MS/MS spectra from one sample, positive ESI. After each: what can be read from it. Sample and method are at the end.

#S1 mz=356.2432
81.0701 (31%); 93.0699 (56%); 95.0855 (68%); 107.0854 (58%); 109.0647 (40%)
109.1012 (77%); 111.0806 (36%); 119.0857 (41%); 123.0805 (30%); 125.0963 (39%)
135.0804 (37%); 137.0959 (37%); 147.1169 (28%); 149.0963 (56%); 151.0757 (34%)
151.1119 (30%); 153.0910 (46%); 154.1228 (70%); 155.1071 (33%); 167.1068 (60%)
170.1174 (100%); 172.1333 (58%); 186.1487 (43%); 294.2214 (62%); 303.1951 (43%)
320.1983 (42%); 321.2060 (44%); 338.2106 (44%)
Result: Ion formula C19H34NO5+; adduct and structure open. (p = 1.00). Retention 9.2 min.

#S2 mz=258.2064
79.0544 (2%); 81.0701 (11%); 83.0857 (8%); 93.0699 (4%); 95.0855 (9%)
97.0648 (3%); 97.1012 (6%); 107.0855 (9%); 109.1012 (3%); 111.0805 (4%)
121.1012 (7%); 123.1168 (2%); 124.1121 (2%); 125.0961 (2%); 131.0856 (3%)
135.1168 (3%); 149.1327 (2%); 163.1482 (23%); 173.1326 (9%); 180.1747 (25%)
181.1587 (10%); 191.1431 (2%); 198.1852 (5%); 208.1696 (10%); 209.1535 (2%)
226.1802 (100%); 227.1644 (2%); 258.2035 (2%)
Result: Ion formula C14H28NO3+; adduct and structure open. Class: Fatty Acyls. (p = 1.00). Retention 9.1 min.

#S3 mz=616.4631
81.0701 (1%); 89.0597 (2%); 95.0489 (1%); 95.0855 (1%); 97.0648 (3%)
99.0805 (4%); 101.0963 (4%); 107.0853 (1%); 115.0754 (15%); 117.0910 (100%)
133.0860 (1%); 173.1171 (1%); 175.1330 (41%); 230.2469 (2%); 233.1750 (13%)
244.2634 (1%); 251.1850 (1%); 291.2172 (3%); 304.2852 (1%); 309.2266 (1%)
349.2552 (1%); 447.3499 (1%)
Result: [M+NH4]+ of C30H62O11: PPG (10), CC(O)COC(C)COC(C)COC(C)COC(C)COC(C)COC(C)COC(C)COC(C)COC(C)CO, or an isomer much like it. Class: Organooxygen compounds. (p = 0.95). Retention 9.2 min.
Ranked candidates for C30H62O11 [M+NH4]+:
  PPG (10), CC(O)COC(C)COC(C)COC(C)COC(C)COC(C)COC(C)COC(C)COC(C)COC(C)CO 0.48
  CC(O)COC(C)COC(C)COC(C)COC(C)COCC(C)OCC(C)OCC(C)OCC(C)OCC(C)O 0.10
  not listed 0.42

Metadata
Source given for the study: environmental samples
Mass spectrometer: Q Exactive
Study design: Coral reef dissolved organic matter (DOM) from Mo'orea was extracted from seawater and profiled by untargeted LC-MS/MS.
Method: Q Exactive LC-MS/MS, PPL extract
Setting: coral reef, Mo'orea
Material: seawater DOM (PPL extract)
Title: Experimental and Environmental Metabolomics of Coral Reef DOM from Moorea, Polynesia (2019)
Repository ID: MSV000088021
